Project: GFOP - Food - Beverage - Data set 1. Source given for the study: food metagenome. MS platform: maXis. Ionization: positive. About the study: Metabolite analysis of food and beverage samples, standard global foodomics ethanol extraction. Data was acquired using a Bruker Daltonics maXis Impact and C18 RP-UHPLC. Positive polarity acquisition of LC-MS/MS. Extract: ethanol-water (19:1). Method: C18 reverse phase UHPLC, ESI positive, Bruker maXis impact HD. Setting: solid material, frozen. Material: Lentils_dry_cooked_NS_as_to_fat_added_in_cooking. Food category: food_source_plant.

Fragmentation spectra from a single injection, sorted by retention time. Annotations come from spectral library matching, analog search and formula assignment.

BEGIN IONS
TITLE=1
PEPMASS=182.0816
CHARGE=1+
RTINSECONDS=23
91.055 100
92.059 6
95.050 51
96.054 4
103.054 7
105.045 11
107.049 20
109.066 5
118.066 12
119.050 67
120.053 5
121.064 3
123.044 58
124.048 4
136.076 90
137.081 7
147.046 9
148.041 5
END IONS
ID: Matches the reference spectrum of Tyrosine. Formula C9H11NO3, ion [M+H]+, structure NC(Cc1ccc(O)cc1)C(=O)O. Isomers are not excluded. (Organic acids and derivatives / Carboxylic acids and derivatives).
Peaks: m/z 91.055 C7H7+ benzyl/tropylium | m/z 95.050 C6H7O+ from *c1ccc(O)cc1 | m/z 103.054 C8H7+ (loss of CH5NO3) | m/z 107.049 C7H7O+ hydroxybenzyl | m/z 109.066 C7H9O+ from *Cc1ccc(O)cc1 | m/z 118.066 C8H8N+ (loss of CH2O2 + H2O) | m/z 119.050 C8H7O+ (loss of CH5NO2) | m/z 121.064 C8H9O+ (loss of CH3NO2) | m/z 123.044 C7H7O2+ (loss of C2H5NO) | m/z 136.076 C8H10NO+ tyrosine immonium | m/z 147.046 C9H7O2+ (loss of H2O + NH3)

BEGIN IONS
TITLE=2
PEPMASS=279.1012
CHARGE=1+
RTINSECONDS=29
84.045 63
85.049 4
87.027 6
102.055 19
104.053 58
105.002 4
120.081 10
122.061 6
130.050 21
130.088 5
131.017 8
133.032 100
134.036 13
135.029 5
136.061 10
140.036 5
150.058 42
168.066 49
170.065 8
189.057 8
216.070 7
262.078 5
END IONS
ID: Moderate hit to gamma-Glutamylmethionine, C(CC(N)C(=O)O)C(O)=NC(CCSC)C(=O)O; C10H18N2O5S as [M+H]+. The formula is firmer than the structure.
Peaks: m/z 84.045 C4H6NO+ (loss of C6H13NO4S) | m/z 87.027 C4H7S+ (loss of C6H12N2O5) | m/z 102.055 C4H8NO2+ (loss of C6H11NO3S) | m/z 104.053 C4H10NS+ (loss of C6H9NO5) | m/z 122.061 C7H8NO+ (loss of C3H11NO4S) | m/z 130.050 C5H8NO3+ (loss of C5H11NO2S) | m/z 131.017 C5H7O2S+ (loss of C5H12N2O3) | m/z 133.032 C5H9O2S+ (loss of C5H10N2O3) | m/z 150.058 C5H12NO2S+ (loss of C5H7NO3) | m/z 168.066 C8H10NO3+ (loss of C2H9NO2S) | m/z 170.065 C8H12NOS+ (loss of C2H7NO4) | m/z 216.070 C9H14NO3S+ (loss of CH5NO2) | m/z 262.078 C10H16NO5S+ (loss of NH3)

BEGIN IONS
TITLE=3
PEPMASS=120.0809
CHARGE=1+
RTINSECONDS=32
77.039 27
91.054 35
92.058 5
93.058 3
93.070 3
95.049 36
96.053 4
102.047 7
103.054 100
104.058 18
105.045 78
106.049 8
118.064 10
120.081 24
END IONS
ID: Ion formula C8H10N+; adduct and structure open. Possibly formed in the source.
Peaks: m/z 77.039 C6H5+ (loss of C2H5N) | m/z 91.054 C7H7+ (loss of CH3N) | m/z 103.054 C8H7+ (loss of NH3) | m/z 120.081 C8H10N+ precursor

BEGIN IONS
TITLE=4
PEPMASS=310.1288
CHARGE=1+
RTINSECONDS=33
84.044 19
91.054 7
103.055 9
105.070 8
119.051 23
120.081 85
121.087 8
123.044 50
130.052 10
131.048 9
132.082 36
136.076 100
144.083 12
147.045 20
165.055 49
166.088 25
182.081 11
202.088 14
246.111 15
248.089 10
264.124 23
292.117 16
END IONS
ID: Ion formula C15H20NO6+; adduct and structure open. Class: Carboxylic acids and derivatives.
Peaks: m/z 84.044 C4H6NO+ | m/z 91.054 C7H7+ | m/z 103.055 C8H7+ | m/z 105.070 C8H9+ | m/z 119.051 C8H7O+ (loss of C7H13NO5) | m/z 120.081 C8H10N+ (loss of C7H10O6) | m/z 123.044 C7H7O2+ (loss of C8H13NO4) | m/z 130.052 C5H8NO3+ (loss of C10H12O3) | m/z 131.048 C9H7O+ (loss of C6H13NO5) | m/z 132.082 C9H10N+ (loss of C6H10O6) | m/z 136.076 C8H10NO+ (loss of C7H10O5) | m/z 144.083 C10H10N+ (loss of C5H10O6) | m/z 147.045 C9H7O2+ (loss of C6H13NO4) | m/z 165.055 C9H9O3+ (loss of C6H11NO3) | m/z 166.088 C9H12NO2+ (loss of C6H8O4) | m/z 182.081 C9H12NO3+ (loss of C6H8O3) | m/z 202.088 C12H12NO2+ (loss of C3H8O4) | m/z 264.124 C14H18NO4+ (loss of CH2O2) | m/z 292.117 C15H18NO5+ (loss of H2O)
Candidates for C15H21NO7 [M+H-H2O]+, with the chance of each: O=CC(NC(Cc1ccccc1)C(=O)O)C(O)C(O)C(O)CO (27%) | something else (73%)

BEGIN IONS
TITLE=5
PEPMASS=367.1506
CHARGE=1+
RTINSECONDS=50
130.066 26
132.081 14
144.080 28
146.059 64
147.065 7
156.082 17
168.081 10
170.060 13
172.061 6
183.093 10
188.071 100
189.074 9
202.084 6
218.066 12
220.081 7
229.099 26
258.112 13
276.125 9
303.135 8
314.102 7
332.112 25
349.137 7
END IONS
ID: Level 3: C17H22N2O7 | [M+H]+ | 1-beta-D-Glucopyranosyl-L-tryptophan or isomer | NC(Cc1cn(C2OC(CO)C(O)C(O)C2O)c2ccccc12)C(=O)O. Belongs to Nucleoside and nucleotide analogues.
Peaks: m/z 130.066 C9H8N+ | m/z 132.081 C9H10N+ | m/z 144.080 C10H10N+ | m/z 146.059 C9H8NO+ | m/z 156.082 C11H10N+ | m/z 168.081 C12H10N+ (loss of C5H13NO7) | m/z 170.060 C11H8NO+ (loss of C6H15NO6) | m/z 172.061 C7H10NO4+ (loss of C10H13NO3) | m/z 183.093 C12H11N2+ (loss of C5H12O7) | m/z 188.071 C11H10NO2+ (loss of C6H13NO5) | m/z 218.066 C8H12NO6+ (loss of C9H11NO) | m/z 220.081 C8H14NO6+ (loss of C9H9NO) | m/z 229.099 C13H13N2O2+ (loss of C4H10O5) | m/z 258.112 C15H16NO3+ (loss of C2H7NO4) | m/z 276.125 C15H18NO4+ (loss of C2H5NO3) | m/z 303.135 C16H19N2O4+ (loss of CH2O2 + H2O) | m/z 314.102 C17H16NO5+ (loss of 2 H2O + NH3) | m/z 332.112 C17H18NO6+ (loss of H2O + NH3)

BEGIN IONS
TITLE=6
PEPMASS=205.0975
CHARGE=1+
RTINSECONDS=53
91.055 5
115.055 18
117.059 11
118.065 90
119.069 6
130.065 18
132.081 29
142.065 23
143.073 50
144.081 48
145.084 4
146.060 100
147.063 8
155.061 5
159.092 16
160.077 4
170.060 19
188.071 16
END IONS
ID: Level 2: Tryptophan | C11H12N2O2 | [M+H]+ | NC(Cc1c[nH]c2ccccc12)C(=O)O Regioisomers cannot be ruled out by MS2.
Peaks: m/z 91.055 C7H7+ (loss of C4H6N2O2) | m/z 115.055 C9H7+ (loss of C2H6N2O2) | m/z 118.065 C8H8N+ from *c1c[nH]c2ccccc12 | m/z 130.065 C9H8N+ indolylmethyl (quinolinium) | m/z 132.081 C9H10N+ from *Cc1c[nH]c2ccccc12 | m/z 142.065 C10H8N+ (loss of CH5NO2) | m/z 144.081 C10H10N+ (loss of CH3NO2) | m/z 146.060 C9H8NO+ (loss of C2H5NO) | m/z 159.092 C10H11N2+ tryptophan immonium | m/z 170.060 C11H8NO+ (loss of H2O + NH3) | m/z 188.071 C11H10NO2+ (loss of NH3)

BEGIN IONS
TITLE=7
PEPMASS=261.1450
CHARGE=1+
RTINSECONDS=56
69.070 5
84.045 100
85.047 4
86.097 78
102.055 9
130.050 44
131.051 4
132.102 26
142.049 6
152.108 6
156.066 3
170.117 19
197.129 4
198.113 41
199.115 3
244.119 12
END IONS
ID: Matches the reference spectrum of gamma-Glutamylleucine. Formula C11H20N2O5, ion [M+H]+, structure CC(C)CC(NC(=O)CCC(N)C(=O)O)C(=O)O. No standard was run, so an isomer is possible. Belongs to Carboxylic acids and derivatives.
Peaks: m/z 84.045 C4H6NO+ (loss of C7H15NO4) | m/z 86.097 C5H12N+ (loss of C6H9NO5) | m/z 130.050 C5H8NO3+ (loss of C6H13NO2) | m/z 132.102 C6H14NO2+ (loss of C5H7NO3) | m/z 142.049 C6H8NO3+ (loss of C5H13NO2) | m/z 152.108 C9H14NO+ (loss of C2H7NO4) | m/z 170.117 C9H16NO2+ (loss of C2H5NO3) | m/z 197.129 C10H17N2O2+ (loss of CH2O2 + H2O) | m/z 198.113 C10H16NO3+ (loss of CH5NO2)

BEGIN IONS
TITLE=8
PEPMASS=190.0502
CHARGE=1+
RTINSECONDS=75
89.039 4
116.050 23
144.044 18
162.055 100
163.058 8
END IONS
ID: [M+H]+ of Kynurenic acid (C10H7NO3); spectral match. O=C(O)c1cc(O)c2ccccc2n1. Compound class: Quinolines and derivatives.
Peaks: m/z 89.039 C7H5+ (loss of C3H3NO3) | m/z 116.050 C8H6N+ (loss of C2H2O3) | m/z 144.044 C9H6NO+ (loss of CH2O2) | m/z 162.055 C9H8NO2+ (loss of CO)

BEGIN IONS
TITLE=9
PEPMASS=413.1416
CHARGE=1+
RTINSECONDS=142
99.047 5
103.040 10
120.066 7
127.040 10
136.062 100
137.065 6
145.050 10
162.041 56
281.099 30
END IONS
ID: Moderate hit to N6-Threonylcarbamoyladenosine, CC(O)C(NC(=O)Nc1ncnc2c1ncn2C1OC(CO)C(O)C1O)C(=O)O; C15H20N6O8 as [M+H]+. The formula is firmer than the structure.
Peaks: m/z 120.066 C4H10NO3+

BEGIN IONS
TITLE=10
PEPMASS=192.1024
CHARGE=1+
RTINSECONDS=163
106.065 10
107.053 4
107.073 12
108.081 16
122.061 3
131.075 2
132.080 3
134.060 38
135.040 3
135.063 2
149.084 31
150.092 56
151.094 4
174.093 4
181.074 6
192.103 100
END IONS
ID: Ion formula C11H14NO2+; adduct and structure open.
Peaks: m/z 106.065 C7H8N+ (loss of C4H6O2) | m/z 108.081 C7H10N+ (loss of C4H4O2) | m/z 122.061 C7H8NO+ (loss of C4H6O) | m/z 132.080 C9H10N+ (loss of C2H4O2) | m/z 134.060 C8H8NO+ (loss of C3H6O) | m/z 150.092 C9H12NO+ (loss of C2H2O) | m/z 174.093 C11H12NO+ (loss of H2O) | m/z 192.103 C11H14NO2+ precursor

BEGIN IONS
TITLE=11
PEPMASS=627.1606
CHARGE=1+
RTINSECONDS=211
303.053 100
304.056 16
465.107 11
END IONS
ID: Ion formula C27H31O17+; adduct and structure open. Class: Flavonoids.
Peaks: m/z 303.053 C15H11O7+ | m/z 465.107 C21H21O12+ (loss of C6H10O5)
Candidates, with the chance of each: Delphinidin 3,5-diglucoside, OCC1OC(Oc2cc3c(OC4OC(CO)C(O)C(O)C4O)cc(O)cc3[o+]c2-c2cc(O)c(O)c(O)c2)C(O)C(O)C1O as [M]+ (18%) | q-Gal-glu, O=c1c(OC2OC(CO)C(O)C(O)C2O)c(-c2ccc(O)c(O)c2)oc2cc(OC3OC(CO)C(O)C(O)C3O)cc(O)c12 as [M+H]+ (8%) | something else (74%)

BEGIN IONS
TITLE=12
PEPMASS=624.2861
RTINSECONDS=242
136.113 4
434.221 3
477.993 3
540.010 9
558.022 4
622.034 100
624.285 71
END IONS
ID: No confident match or formula.

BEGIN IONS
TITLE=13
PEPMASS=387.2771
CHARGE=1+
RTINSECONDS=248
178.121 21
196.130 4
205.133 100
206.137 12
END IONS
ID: Ion formula C20H36N4NaO2+; adduct and structure open.

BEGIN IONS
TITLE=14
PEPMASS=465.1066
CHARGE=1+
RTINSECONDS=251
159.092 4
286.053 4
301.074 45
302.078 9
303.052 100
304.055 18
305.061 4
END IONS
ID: Ion formula C21H21O12+; adduct and structure open. Class: Flavonoids.
Peaks: m/z 301.074 C16H13O6+ (loss of C5H8O6) | m/z 303.052 C15H11O7+ (loss of C6H10O5)

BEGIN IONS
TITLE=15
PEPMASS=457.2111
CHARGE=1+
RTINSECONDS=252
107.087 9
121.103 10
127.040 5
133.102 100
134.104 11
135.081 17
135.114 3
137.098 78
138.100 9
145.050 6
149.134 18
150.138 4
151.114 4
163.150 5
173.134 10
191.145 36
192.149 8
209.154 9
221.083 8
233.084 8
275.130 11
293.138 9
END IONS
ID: C22H33O10+; most likely C22H32O10 as [M+H]+. No structure assigned. Class: Fatty Acyls.
Peaks: m/z 107.087 C8H11+ | m/z 121.103 C9H13+ | m/z 127.040 C6H7O3+ | m/z 133.102 C10H13+ | m/z 135.081 C9H11O+ | m/z 137.098 C9H13O+ | m/z 145.050 C6H9O4+ | m/z 149.134 C11H17+ | m/z 163.150 C12H19+ | m/z 173.134 C13H17+ | m/z 191.145 C13H19O+ | m/z 209.154 C13H21O2+ | m/z 221.083 C12H13O4+ | m/z 275.130 C16H19O4+ (loss of C6H14O6) | m/z 293.138 C16H21O5+ (loss of C6H12O5)
Candidates for C22H32O10 [M+H]+, with the chance of each: CC1=CC(=O)CC(C)(C)C1C=CC(C)OC1OC(COC(=O)CC(=O)O)C(O)C(O)C1O (in silico) (19%) | something else (81%)

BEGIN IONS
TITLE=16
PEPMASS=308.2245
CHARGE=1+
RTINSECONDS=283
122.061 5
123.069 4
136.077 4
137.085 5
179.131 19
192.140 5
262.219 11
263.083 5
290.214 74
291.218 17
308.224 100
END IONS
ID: C18H30NO3+; most likely C18H29NO3 as [M+H]+. No structure assigned. Class: Pyridines and derivatives.
Peaks: m/z 122.061 C7H8NO+ (loss of C11H22O2) | m/z 136.077 C8H10NO+ (loss of C10H20O2) | m/z 192.140 C12H18NO+ (loss of C6H12O2) | m/z 262.219 C17H28NO+ (loss of CH2O2) | m/z 290.214 C18H28NO2+ (loss of H2O) | m/z 308.224 C18H30NO3+ precursor

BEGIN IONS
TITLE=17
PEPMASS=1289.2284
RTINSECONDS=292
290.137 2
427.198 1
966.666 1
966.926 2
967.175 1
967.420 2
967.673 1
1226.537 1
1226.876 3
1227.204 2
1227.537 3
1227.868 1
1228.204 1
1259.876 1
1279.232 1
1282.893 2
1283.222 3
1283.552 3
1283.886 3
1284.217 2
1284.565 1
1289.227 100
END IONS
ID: Unassigned.

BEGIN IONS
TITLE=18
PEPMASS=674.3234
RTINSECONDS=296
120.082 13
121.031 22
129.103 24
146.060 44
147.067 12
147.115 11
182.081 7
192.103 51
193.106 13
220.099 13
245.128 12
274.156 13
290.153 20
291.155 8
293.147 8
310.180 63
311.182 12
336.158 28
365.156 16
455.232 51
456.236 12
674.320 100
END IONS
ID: Unknown.

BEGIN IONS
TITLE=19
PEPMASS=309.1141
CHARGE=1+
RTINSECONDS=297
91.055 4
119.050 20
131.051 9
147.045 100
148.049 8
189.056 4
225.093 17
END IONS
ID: Putatively Bisdemethoxycurcumin (C19H16O4, [M+H]+): O=C(C=Cc1ccc(O)cc1)CC(=O)C=Cc1ccc(O)cc1 The isomer 5-hydroxy-1,7-bis(4-hydroxyphenyl)hepta-1,4,6-trien-3-one (O=C(C=Cc1ccc(O)cc1)C=C(O)C=Cc1ccc(O)cc1) fits about as well. Compound class: Diarylheptanoids.
Peaks: m/z 91.055 C7H7+ | m/z 119.050 C8H7O+ (loss of C11H10O3) | m/z 131.051 C9H7O+ (loss of C10H10O3) | m/z 147.045 C9H7O2+ (loss of C10H10O2) | m/z 189.056 C11H9O3+ (loss of C8H8O) | m/z 225.093 C15H13O2+ (loss of C4H4O2)

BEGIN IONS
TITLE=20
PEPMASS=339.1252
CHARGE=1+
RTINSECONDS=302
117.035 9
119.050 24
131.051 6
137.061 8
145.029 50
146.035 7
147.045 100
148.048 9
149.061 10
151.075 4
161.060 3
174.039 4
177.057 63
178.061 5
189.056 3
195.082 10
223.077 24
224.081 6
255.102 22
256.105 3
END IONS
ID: Putatively Demethoxycurcumin (C20H18O5, [M+H]+): COc1cc(C=CC(=O)CC(=O)C=Cc2ccc(O)cc2)ccc1O. (Phenylpropanoids and polyketides > Diarylheptanoids).
Peaks: m/z 119.050 C8H7O+ from *C=Cc1ccc(O)cc1 | m/z 131.051 C9H7O+ | m/z 137.061 C8H9O2+ | m/z 145.029 C9H5O2+ (loss of C11H14O3) | m/z 147.045 C9H7O2+ coumaroyl acylium | m/z 149.061 C9H9O2+ (loss of C11H10O3) | m/z 151.075 C9H11O2+ (loss of C11H8O3) | m/z 161.060 C10H9O2+ from *CC(=O)C=Cc1ccc(O)cc1 | m/z 177.057 C10H9O3+ feruloyl acylium | m/z 189.056 C11H9O3+ (loss of C9H10O2) | m/z 195.082 C14H11O+ (loss of C6H8O4) | m/z 223.077 C15H11O2+ (loss of C5H8O3) | m/z 255.102 C16H15O3+ (loss of C4H4O2)

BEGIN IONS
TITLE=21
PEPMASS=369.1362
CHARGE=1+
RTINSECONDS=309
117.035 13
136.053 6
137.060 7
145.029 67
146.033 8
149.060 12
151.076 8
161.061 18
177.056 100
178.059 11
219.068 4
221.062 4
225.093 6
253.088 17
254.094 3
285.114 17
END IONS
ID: Putatively curcumin (C21H20O6, [M+H]+): COc1cc(C=CC(=O)CC(=O)C=Cc2ccc(O)c(OC)c2)ccc1O Ambiguous: COc1cc(C=CC(=O)C=C(O)C=Cc2ccc(O)c(OC)c2)ccc1O fits too. Compound class: Phenylpropanoids and polyketides > Diarylheptanoids.
Peaks: m/z 117.035 C8H5O+ | m/z 137.060 C8H9O2+ | m/z 145.029 C9H5O2+ | m/z 149.060 C9H9O2+ | m/z 151.076 C9H11O2+ | m/z 161.061 C10H9O2+ | m/z 177.056 C10H9O3+ (loss of C11H12O3) | m/z 219.068 C12H11O4+ (loss of C9H10O2) | m/z 221.062 C15H9O2+ (loss of C6H12O4) | m/z 225.093 C15H13O2+ (loss of C6H8O4) | m/z 253.088 C16H13O3+ (loss of C5H8O3) | m/z 285.114 C17H17O4+ (loss of C4H4O2)

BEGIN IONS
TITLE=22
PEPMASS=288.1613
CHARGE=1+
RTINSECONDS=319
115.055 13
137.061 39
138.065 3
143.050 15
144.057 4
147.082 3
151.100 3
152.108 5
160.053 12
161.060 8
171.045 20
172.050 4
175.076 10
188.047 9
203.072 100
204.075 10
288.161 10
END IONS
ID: Ion formula C17H22NO3+; adduct and structure open. Class: Phenols.
Peaks: m/z 115.055 C9H7+ (loss of C8H15NO3) | m/z 137.061 C8H9O2+ (loss of C9H13NO) | m/z 143.050 C10H7O+ (loss of C7H15NO2) | m/z 152.108 C9H14NO+ (loss of C8H8O2) | m/z 161.060 C10H9O2+ (loss of C7H13NO) | m/z 171.045 C11H7O2+ (loss of C6H15NO) | m/z 175.076 C11H11O2+ (loss of C6H11NO) | m/z 203.072 C12H11O3+ (loss of C5H11N) | m/z 288.161 C17H22NO3+ precursor

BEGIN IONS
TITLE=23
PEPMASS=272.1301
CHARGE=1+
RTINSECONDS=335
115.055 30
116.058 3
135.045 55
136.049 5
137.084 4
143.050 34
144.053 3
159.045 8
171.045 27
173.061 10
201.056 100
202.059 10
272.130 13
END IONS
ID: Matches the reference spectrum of Piperyline. Formula C16H17NO3, ion [M+H]+, structure O=C(C=CC=Cc1ccc2c(c1)OCO2)N1CCCC1. Class: Benzodioxoles.
Peaks: m/z 115.055 C9H7+ (loss of C7H11NO3) | m/z 135.045 C8H7O2+ (loss of C8H11NO) | m/z 143.050 C10H7O+ (loss of C6H11NO2) | m/z 159.045 C10H7O2+ (loss of C6H11NO) | m/z 171.045 C11H7O2+ (loss of C5H11NO) | m/z 173.061 C11H9O2+ from *C=CC=Cc1ccc2c(c1)OCO2 | m/z 201.056 C12H9O3+ from *C(=O)C=CC=Cc1ccc2c(c1)OCO2 | m/z 272.130 C16H18NO3+ precursor

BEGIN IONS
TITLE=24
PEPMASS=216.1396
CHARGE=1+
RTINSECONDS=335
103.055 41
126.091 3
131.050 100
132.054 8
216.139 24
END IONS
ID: Ion formula C14H18NO+; adduct and structure open.
Peaks: m/z 103.055 C8H7+ (loss of C6H11NO) | m/z 131.050 C9H7O+ (loss of C5H11N) | m/z 216.139 C14H18NO+ precursor

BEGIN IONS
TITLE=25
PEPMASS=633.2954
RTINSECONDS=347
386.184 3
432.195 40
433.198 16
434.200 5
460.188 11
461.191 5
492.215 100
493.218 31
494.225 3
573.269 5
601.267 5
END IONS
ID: No confident match or formula.
